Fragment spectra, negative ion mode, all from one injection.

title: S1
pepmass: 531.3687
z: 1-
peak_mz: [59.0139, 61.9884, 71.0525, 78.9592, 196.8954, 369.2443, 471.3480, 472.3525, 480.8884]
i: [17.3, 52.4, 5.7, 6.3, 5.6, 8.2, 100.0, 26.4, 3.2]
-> Composition C32H51O6-; not identified further. CE 27.5.
Fragment ions: 59.0139 = C2H3O2-; 369.2443 = C24H33O3-; 471.3480 = C30H47O4- (C2H4O2 lost)

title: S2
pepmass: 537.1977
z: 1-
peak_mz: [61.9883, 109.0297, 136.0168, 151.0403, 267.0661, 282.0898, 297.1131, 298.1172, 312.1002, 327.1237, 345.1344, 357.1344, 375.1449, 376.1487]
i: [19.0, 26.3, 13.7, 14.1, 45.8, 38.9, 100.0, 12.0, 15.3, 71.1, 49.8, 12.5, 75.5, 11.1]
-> Composition C26H33O12-; not identified further. CE 27.5.
Fragment ions: 109.0297 = C6H5O2-; 136.0168 = C7H4O3-•; 151.0403 = C8H7O3-; 267.0661 = C16H11O4-; 282.0898 = C17H14O4-•; 297.1131 = C18H17O4-; 312.1002 = C18H16O5-•; 327.1237 = C19H19O5-; 345.1344 = C19H21O6-; 357.1344 = C20H21O6-; 375.1449 = C20H23O7-

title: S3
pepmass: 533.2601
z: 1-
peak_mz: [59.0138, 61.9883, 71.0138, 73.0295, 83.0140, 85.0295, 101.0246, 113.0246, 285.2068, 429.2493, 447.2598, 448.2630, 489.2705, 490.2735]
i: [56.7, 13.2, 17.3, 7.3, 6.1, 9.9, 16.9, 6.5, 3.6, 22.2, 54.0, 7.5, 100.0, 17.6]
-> Composition C25H41O12-; not identified further. CE 27.5.
Fragment ions: 59.0138 = C2H3O2-; 71.0138 = C3H3O2-; 73.0295 = C3H5O2-; 83.0140 = C4H3O2-; 85.0295 = C4H5O2-; 101.0246 = C4H5O3-; 113.0246 = C5H5O3-; 429.2493 = C22H37O8-; 447.2598 = C22H39O9- (C3H2O3 lost); 489.2705 = C24H41O10- (CO2 lost)

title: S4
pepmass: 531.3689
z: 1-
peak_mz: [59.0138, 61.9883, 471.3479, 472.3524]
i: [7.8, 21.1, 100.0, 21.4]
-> Composition C32H51O6-; not identified further. CE 27.5.
Fragment ions: 59.0138 = C2H3O2-; 471.3479 = C30H47O4- (C2H4O2 lost)

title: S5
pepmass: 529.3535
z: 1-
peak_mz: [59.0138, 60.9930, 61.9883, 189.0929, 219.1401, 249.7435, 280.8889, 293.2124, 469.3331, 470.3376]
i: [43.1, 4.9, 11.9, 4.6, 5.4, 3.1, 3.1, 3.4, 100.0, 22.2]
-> Composition C32H49O6-; not identified further. CE 27.5.
Fragment ions: 59.0138 = C2H3O2-; 60.9930 = CHO3-; 189.0929 = C12H13O2-; 219.1401 = C14H19O2-; 469.3331 = C30H45O4- (C2H4O2 lost)

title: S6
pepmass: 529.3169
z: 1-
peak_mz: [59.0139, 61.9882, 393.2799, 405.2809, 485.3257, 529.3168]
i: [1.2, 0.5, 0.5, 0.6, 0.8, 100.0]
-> Composition C31H45O7-; not identified further. CE 27.5.
Fragment ions: 59.0139 = C2H3O2-; 393.2799 = C27H37O2-; 405.2809 = C28H37O2-; 529.3168 = C31H45O7- precursor

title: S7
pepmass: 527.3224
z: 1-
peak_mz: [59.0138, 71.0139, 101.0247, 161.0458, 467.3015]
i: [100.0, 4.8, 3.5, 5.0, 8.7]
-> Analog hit: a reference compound | CC1(O)CC23CCC4C(C)(C)C(OC5OC(CO)C(O)C(O)C5O)CCC4(C)C2CCC1C3 | [M+HCOO]- | delta +14.0157 | +CH2. 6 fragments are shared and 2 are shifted. So [M+HCOO]- of C27H46O7. Most simply one more CH2 (methylated form or homolog), position undetermined. CE 27.5.
Fragment ions: 59.0138 = C2H3O2-; 71.0139 = C3H3O2-; 101.0247 = C4H5O3-; 161.0458 = C6H9O5-; 467.3015 = C26H43O7- (C2H4O2 lost)

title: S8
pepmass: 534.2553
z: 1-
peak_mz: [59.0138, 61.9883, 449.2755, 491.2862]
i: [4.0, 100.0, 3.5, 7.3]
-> Tentative composition C24H40NO12-. CE 27.5.
Fragment ions: 59.0138 = C2H3O2-

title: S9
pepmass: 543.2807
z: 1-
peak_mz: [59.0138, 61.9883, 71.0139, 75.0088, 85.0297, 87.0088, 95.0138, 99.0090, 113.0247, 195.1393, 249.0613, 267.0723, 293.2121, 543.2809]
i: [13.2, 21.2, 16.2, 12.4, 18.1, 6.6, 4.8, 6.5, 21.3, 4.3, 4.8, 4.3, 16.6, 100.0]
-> Composition C27H43O11-; not identified further. CE 27.5.
Fragment ions: 59.0138 = C2H3O2-; 71.0139 = C3H3O2-; 75.0088 = C2H3O3-; 85.0297 = C4H5O2-; 87.0088 = C3H3O3-; 95.0138 = C5H3O2-; 99.0090 = C4H3O3-; 113.0247 = C5H5O3-; 195.1393 = C12H19O2-; 249.0613 = C9H13O8-; 267.0723 = C9H15O9-; 293.2121 = C18H29O3-; 543.2809 = C27H43O11- precursor

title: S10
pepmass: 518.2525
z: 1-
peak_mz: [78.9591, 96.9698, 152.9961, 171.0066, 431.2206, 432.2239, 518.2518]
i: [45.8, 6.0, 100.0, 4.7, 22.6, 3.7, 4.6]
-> [M-H]- of LPS 18:3, C24H42NO9P. CE 27.5.
Fragment ions: 78.9591 = O3P-; 96.9698 = H2O4P-; 152.9961 = C3H6O5P-; 171.0066 = C3H8O6P-; 431.2206 = C21H36O7P- (C3H5NO2 lost); 518.2518 = C24H41NO9P- precursor

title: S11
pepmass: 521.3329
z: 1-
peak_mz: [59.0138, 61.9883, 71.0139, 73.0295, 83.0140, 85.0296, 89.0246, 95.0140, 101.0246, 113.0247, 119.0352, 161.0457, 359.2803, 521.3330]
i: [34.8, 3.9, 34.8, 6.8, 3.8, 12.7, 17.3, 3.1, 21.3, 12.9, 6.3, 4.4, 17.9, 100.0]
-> Composition C26H49O10-; not identified further. CE 27.5.
Fragment ions: 59.0138 = C2H3O2-; 71.0139 = C3H3O2-; 73.0295 = C3H5O2-; 83.0140 = C4H3O2-; 85.0296 = C4H5O2-; 89.0246 = C3H5O3-; 95.0140 = C5H3O2-; 101.0246 = C4H5O3-; 113.0247 = C5H5O3-; 119.0352 = C4H7O4-; 161.0457 = C6H9O5-; 359.2803 = C20H39O5-; 521.3330 = C26H49O10- precursor

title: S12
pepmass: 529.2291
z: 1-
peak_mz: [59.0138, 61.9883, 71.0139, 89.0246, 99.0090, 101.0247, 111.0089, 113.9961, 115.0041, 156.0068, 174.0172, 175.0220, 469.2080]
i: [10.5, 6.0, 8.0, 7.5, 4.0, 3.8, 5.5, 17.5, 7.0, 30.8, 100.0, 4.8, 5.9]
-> Tentative composition C25H37O12-. CE 27.5.
Fragment ions: 59.0138 = C2H3O2-; 71.0139 = C3H3O2-; 89.0246 = C3H5O3-; 99.0090 = C4H3O3-; 111.0089 = C5H3O3-; 113.9961 = C4H2O4-•; 115.0041 = C4H3O4-; 156.0068 = C6H4O5-•; 174.0172 = C6H6O6-•; 469.2080 = C23H33O10- (C2H4O2 lost)

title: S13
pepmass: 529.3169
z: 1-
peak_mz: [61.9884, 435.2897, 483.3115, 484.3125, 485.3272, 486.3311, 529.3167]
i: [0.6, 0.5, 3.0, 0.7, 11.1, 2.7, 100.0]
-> Composition C31H45O7-; not identified further. CE 27.5.
Fragment ions: 435.2897 = C29H39O3- (C2H6O4 lost); 483.3115 = C30H43O5- (CH2O2 lost); 485.3272 = C30H45O5- (CO2 lost); 529.3167 = C31H45O7- precursor

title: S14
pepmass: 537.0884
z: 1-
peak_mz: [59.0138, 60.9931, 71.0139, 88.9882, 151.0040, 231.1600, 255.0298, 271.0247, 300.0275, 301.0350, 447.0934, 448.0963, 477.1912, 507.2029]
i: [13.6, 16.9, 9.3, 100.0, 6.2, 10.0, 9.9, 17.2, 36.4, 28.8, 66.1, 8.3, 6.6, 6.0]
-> Tentative composition C23H21O15-. Class: Flavonoids. CE 27.5.
Fragment ions: 59.0138 = C2H3O2-; 60.9931 = CHO3-; 71.0139 = C3H3O2-; 88.9882 = C2HO4-; 300.0275 = C15H8O7-•; 301.0350 = C15H9O7-; 447.0934 = C21H19O11- (C2H2O4 lost)

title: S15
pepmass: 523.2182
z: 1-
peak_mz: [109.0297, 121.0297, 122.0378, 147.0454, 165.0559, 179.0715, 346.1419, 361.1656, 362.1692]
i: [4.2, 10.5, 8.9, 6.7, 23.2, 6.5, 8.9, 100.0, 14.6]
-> Likely formula C26H36O11 ([M-H]-, ion C26H35O11-). Class: Lignan glycosides. CE 27.5.
Fragment ions: 109.0297 = C6H5O2-; 121.0297 = C7H5O2-; 147.0454 = C9H7O2-; 165.0559 = C9H9O3-; 179.0715 = C10H11O3-; 361.1656 = C20H25O6-
Candidates for C26H36O11 [M-H]-, with the chance of each: COc1cc(CC(CO)C(CO)Cc2ccc(OC3OC(CO)C(O)C(O)C3O)c(OC)c2)ccc1O: 0.24; Secoisolariciresinol monoglucoside, COc1cc(CC(CO)C(COC2OC(CO)C(O)C(O)C2O)Cc2ccc(O)c(OC)c2)ccc1O: 0.05; none of these: 0.71

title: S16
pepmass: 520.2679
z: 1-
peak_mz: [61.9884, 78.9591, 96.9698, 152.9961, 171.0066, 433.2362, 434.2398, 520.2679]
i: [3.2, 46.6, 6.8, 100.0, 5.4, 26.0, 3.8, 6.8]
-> Likely formula C24H44NO9P ([M-H]-, ion C24H43NO9P-). CE 27.5.
Fragment ions: 78.9591 = O3P-; 96.9698 = H2O4P-; 152.9961 = C3H6O5P-; 171.0066 = C3H8O6P-; 433.2362 = C21H38O7P- (C3H5NO2 lost); 520.2679 = C24H43NO9P- precursor

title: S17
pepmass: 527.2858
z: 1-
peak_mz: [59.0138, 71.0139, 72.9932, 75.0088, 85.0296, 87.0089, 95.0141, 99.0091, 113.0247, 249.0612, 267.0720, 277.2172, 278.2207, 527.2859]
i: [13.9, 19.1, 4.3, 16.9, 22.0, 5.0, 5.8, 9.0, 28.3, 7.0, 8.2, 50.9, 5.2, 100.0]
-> Likely formula C27H44O10 ([M-H]-, ion C27H43O10-). CE 27.5.
Fragment ions: 59.0138 = C2H3O2-; 71.0139 = C3H3O2-; 72.9932 = C2HO3-; 75.0088 = C2H3O3-; 85.0296 = C4H5O2-; 87.0089 = C3H3O3-; 95.0141 = C5H3O2-; 99.0091 = C4H3O3-; 113.0247 = C5H5O3-; 249.0612 = C9H13O8-; 267.0720 = C9H15O9-; 277.2172 = C18H29O2-; 527.2859 = C27H43O10- precursor
Candidates for C27H44O10 [M-H]-, with the chance of each: CCC=CCC=CCC=CCCCCCCCC(=O)OCC(O)COC1OC(C(=O)O)C(O)C(O)C1O (in silico): 0.15; CCC=CCC=CCC=CCCCCCCCC(=O)OCC(CO)OC1OC(C(=O)O)C(O)C(O)C1O (in silico): 0.03; none of these: 0.82

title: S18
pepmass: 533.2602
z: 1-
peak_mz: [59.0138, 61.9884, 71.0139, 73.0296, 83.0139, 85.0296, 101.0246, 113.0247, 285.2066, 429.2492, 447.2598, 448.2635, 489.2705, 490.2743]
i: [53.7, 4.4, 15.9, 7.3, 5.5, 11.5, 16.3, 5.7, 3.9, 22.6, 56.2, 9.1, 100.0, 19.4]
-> Likely formula C25H42O12 ([M-H]-, ion C25H41O12-). CE 27.5.
Fragment ions: 59.0138 = C2H3O2-; 71.0139 = C3H3O2-; 73.0296 = C3H5O2-; 83.0139 = C4H3O2-; 85.0296 = C4H5O2-; 101.0246 = C4H5O3-; 113.0247 = C5H5O3-; 429.2492 = C22H37O8-; 447.2598 = C22H39O9- (C3H2O3 lost); 489.2705 = C24H41O10- (CO2 lost)

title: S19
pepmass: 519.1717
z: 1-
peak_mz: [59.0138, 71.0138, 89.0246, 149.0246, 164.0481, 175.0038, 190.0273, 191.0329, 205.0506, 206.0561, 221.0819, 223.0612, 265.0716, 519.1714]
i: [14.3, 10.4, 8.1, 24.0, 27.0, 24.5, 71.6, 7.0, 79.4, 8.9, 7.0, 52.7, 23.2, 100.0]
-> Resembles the [M-H]- spectrum of Sibiricose A1 (COc1cc(C=CC(=O)OCC2OC(OC3(CO)OC(CO)C(O)C3O)C(O)C(O)C2O)cc(OC)c1O, m/z 547.1668); the precursor differs by -CO. (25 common, 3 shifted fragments) Likely C22H32O14, observed as [M-H]-. The link is tentative. CE 27.5.
Fragment ions: 59.0138 = C2H3O2-; 71.0138 = C3H3O2-; 89.0246 = C3H5O3-; 149.0246 = C8H5O3-; 164.0481 = C9H8O3-•; 190.0273 = C10H6O4-•; 205.0506 = C11H9O4-; 221.0819 = C12H13O4-; 223.0612 = C11H11O5-; 265.0716 = C13H13O6-; 519.1714 = C22H31O14- precursor

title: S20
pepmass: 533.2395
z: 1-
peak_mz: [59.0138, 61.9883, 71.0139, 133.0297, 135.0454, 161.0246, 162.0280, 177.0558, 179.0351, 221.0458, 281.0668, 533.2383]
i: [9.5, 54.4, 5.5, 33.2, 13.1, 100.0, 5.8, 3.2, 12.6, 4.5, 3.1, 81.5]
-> Composition C28H37O10-; not identified further. CE 27.5.
Fragment ions: 59.0138 = C2H3O2-; 71.0139 = C3H3O2-; 133.0297 = C8H5O2-; 135.0454 = C8H7O2-; 161.0246 = C9H5O3-; 179.0351 = C9H7O4-; 221.0458 = C11H9O5-; 533.2383 = C28H37O10- precursor

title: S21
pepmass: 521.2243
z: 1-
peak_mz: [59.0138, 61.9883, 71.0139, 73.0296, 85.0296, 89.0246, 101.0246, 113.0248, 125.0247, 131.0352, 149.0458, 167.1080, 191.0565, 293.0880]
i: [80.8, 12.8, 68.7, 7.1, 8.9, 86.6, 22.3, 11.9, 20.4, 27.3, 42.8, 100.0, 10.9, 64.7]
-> Composition C23H37O13-; not identified further. CE 27.5.
Fragment ions: 59.0138 = C2H3O2-; 71.0139 = C3H3O2-; 73.0296 = C3H5O2-; 85.0296 = C4H5O2-; 89.0246 = C3H5O3-; 101.0246 = C4H5O3-; 113.0248 = C5H5O3-; 125.0247 = C6H5O3-; 131.0352 = C5H7O4-; 149.0458 = C5H9O5-; 167.1080 = C10H15O2-; 191.0565 = C7H11O6-; 293.0880 = C11H17O9-

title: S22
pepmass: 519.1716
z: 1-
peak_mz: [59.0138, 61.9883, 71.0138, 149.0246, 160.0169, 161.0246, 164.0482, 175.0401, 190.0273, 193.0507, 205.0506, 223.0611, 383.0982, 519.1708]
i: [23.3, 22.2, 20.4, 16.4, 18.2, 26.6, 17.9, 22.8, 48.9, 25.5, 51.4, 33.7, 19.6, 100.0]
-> Composition C22H31O14-; not identified further. Class: Fatty Acyls. CE 27.5.
Fragment ions: 59.0138 = C2H3O2-; 71.0138 = C3H3O2-; 149.0246 = C8H5O3-; 161.0246 = C9H5O3-; 164.0482 = C9H8O3-•; 175.0401 = C10H7O3-; 190.0273 = C10H6O4-•; 193.0507 = C10H9O4-; 205.0506 = C11H9O4-; 223.0611 = C11H11O5-; 383.0982 = C17H19O10-; 519.1708 = C22H31O14- precursor

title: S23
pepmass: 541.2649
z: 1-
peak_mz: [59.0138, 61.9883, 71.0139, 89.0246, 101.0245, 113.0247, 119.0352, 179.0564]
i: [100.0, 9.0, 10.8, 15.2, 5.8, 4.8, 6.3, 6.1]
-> Composition C27H41O11-; not identified further. CE 27.5.
Fragment ions: 59.0138 = C2H3O2-; 71.0139 = C3H3O2-; 89.0246 = C3H5O3-; 101.0245 = C4H5O3-; 113.0247 = C5H5O3-; 119.0352 = C4H7O4-; 179.0564 = C6H11O6-

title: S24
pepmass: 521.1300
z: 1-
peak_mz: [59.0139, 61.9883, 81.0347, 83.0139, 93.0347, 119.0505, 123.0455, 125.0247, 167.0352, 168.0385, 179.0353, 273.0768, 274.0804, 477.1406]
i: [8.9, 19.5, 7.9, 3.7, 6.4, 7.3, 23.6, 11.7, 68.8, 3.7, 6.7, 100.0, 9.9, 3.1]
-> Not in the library, but it fragments like Phloridzin (O=C(CCc1ccc(O)cc1)c1c(O)cc(O)cc1OC1OC(CO)C(O)C(O)C1O) offset by +86.0004 = +C3H2O3. (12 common, 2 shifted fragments) Likely C24H26O13, observed as [M-H]-. The scaffold is a hypothesis. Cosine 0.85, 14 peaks. CE 27.5.
Fragment ions: 59.0139 = C2H3O2-; 81.0347 = C5H5O-; 83.0139 = C4H3O2-; 93.0347 = C6H5O-; 119.0505 = C8H7O-; 123.0455 = C7H7O2-; 125.0247 = C6H5O3-; 167.0352 = C8H7O4-; 179.0353 = C9H7O4-; 273.0768 = C15H13O5-

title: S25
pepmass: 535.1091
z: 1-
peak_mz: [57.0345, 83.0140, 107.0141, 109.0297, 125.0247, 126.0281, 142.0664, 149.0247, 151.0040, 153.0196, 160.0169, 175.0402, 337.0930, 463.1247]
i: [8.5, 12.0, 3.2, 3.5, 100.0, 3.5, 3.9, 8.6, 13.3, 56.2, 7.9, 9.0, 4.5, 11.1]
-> Likely formula C24H24O14 ([M-H]-, ion C24H23O14-). CE 27.5.
Fragment ions: 57.0345 = C3H5O-; 83.0140 = C4H3O2-; 125.0247 = C6H5O3-; 149.0247 = C8H5O3-; 153.0196 = C7H5O4-; 175.0402 = C10H7O3-; 337.0930 = C16H17O8-; 463.1247 = C22H23O11- (C2O3 lost)

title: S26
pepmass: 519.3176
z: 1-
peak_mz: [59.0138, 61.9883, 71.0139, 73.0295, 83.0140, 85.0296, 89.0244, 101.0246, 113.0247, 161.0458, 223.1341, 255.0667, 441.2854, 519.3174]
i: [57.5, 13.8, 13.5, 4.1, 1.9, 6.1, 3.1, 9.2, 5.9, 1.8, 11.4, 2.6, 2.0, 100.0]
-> Composition C26H47O10-; not identified further. CE 27.5.
Fragment ions: 59.0138 = C2H3O2-; 71.0139 = C3H3O2-; 73.0295 = C3H5O2-; 85.0296 = C4H5O2-; 89.0244 = C3H5O3-; 101.0246 = C4H5O3-; 113.0247 = C5H5O3-; 223.1341 = C13H19O3-; 255.0667 = C15H11O4-; 519.3174 = C26H47O10- precursor

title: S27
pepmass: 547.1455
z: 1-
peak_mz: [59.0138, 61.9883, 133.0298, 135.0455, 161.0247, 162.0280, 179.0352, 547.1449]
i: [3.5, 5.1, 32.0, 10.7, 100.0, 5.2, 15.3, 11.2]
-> Likely formula C26H28O13 ([M-H]-, ion C26H27O13-). CE 27.5.
Fragment ions: 133.0298 = C8H5O2-; 135.0455 = C8H7O2-; 161.0247 = C9H5O3-; 179.0352 = C9H7O4-; 547.1449 = C26H27O13- precursor
Candidates for C26H28O13 [M-H]-, with the chance of each: COc1cc(C=CC(=O)OC2C(OC(=O)C=Cc3ccc(O)c(O)c3)OC(CO)C(O)C2O)cc(OC)c1O (in silico): 0.07; COc1cc(C=CC(=O)OC2OC(CO)C(O)C(O)C2OC(=O)C=Cc2ccc(O)c(O)c2)cc(OC)c1O (in silico): 0.03; none of these: 0.90

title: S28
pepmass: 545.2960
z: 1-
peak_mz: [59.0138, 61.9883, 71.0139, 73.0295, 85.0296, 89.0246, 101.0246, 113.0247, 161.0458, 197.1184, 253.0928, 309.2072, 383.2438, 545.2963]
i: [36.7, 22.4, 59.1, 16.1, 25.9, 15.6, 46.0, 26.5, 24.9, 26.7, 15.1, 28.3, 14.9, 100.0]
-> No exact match. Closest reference: a known compound, CC1OC(OC2C(CO)OC(OC3C=C4CCC5C(CCC6(C)C(c7ccc(=O)oc7)CCC56O)C4(C)CC3)C(O)C2O)C(O)C(O)C1O ([M-H]- 691.3335), shifted by -146.0368 (-C9H6O2). (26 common, 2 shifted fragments) So [M-H]- of C27H46O11. Treat the relationship as a lead only. CE 27.5.
Fragment ions: 59.0138 = C2H3O2-; 71.0139 = C3H3O2-; 73.0295 = C3H5O2-; 85.0296 = C4H5O2-; 89.0246 = C3H5O3-; 101.0246 = C4H5O3-; 113.0247 = C5H5O3-; 161.0458 = C6H9O5-; 383.2438 = C21H35O6-; 545.2963 = C27H45O11- precursor

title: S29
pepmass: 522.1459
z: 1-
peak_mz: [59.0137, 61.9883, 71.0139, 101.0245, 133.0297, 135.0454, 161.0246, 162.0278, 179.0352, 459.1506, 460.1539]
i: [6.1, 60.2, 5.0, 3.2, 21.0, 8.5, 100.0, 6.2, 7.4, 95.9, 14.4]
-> The ion is best explained as C20H28NO15-. CE 27.5.
Fragment ions: 59.0137 = C2H3O2-; 71.0139 = C3H3O2-; 133.0297 = C8H5O2-; 135.0454 = C8H7O2-; 161.0246 = C9H5O3-; 179.0352 = C9H7O4-

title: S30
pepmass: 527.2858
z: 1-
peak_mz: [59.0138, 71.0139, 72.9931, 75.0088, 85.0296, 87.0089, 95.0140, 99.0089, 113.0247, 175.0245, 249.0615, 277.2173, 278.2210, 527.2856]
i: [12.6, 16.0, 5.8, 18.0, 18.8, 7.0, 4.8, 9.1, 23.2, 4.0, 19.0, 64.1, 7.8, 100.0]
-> Composition C27H43O10-; not identified further. CE 27.5.
Fragment ions: 59.0138 = C2H3O2-; 71.0139 = C3H3O2-; 72.9931 = C2HO3-; 75.0088 = C2H3O3-; 85.0296 = C4H5O2-; 87.0089 = C3H3O3-; 95.0140 = C5H3O2-; 99.0089 = C4H3O3-; 113.0247 = C5H5O3-; 175.0245 = C6H7O6-; 249.0615 = C9H13O8-; 277.2173 = C18H29O2-; 527.2856 = C27H43O10- precursor

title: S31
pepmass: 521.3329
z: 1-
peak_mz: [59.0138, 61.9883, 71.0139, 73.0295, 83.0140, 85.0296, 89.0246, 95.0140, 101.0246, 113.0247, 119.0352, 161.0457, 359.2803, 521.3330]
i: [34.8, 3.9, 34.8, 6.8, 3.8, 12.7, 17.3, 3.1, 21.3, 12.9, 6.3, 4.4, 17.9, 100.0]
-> Composition C26H49O10-; not identified further. CE 27.5.
Fragment ions: 59.0138 = C2H3O2-; 71.0139 = C3H3O2-; 73.0295 = C3H5O2-; 83.0140 = C4H3O2-; 85.0296 = C4H5O2-; 89.0246 = C3H5O3-; 95.0140 = C5H3O2-; 101.0246 = C4H5O3-; 113.0247 = C5H5O3-; 119.0352 = C4H7O4-; 161.0457 = C6H9O5-; 359.2803 = C20H39O5-; 521.3330 = C26H49O10- precursor

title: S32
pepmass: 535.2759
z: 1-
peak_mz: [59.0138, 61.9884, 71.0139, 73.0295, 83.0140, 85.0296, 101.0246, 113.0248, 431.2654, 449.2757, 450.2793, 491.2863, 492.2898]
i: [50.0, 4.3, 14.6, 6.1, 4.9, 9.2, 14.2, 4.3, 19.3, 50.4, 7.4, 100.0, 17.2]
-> Likely formula C25H44O12 ([M-H]-, ion C25H43O12-). Class: Fatty Acyls. CE 27.5.
Fragment ions: 59.0138 = C2H3O2-; 71.0139 = C3H3O2-; 73.0295 = C3H5O2-; 83.0140 = C4H3O2-; 85.0296 = C4H5O2-; 101.0246 = C4H5O3-; 113.0248 = C5H5O3-; 431.2654 = C22H39O8-; 449.2757 = C22H41O9- (C3H2O3 lost); 491.2863 = C24H43O10- (CO2 lost)

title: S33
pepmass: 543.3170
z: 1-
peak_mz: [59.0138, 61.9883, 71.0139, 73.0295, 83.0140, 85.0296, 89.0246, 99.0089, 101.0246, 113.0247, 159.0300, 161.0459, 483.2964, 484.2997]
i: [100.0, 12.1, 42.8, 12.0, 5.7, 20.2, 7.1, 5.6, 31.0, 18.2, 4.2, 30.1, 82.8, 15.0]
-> Composition C28H47O10-; not identified further. Class: Prenol lipids. CE 27.5.
Fragment ions: 59.0138 = C2H3O2-; 71.0139 = C3H3O2-; 73.0295 = C3H5O2-; 83.0140 = C4H3O2-; 85.0296 = C4H5O2-; 89.0246 = C3H5O3-; 99.0089 = C4H3O3-; 101.0246 = C4H5O3-; 113.0247 = C5H5O3-; 159.0300 = C6H7O5-; 161.0459 = C6H9O5-; 483.2964 = C26H43O8- (C2H4O2 lost)

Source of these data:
Organism listed for the study: Ziziphus jujuba
Mass spectrometer: Q Exactive
Project: Reference metabolome of Ziziphus jujuba, several tissues, redundant spectra removed
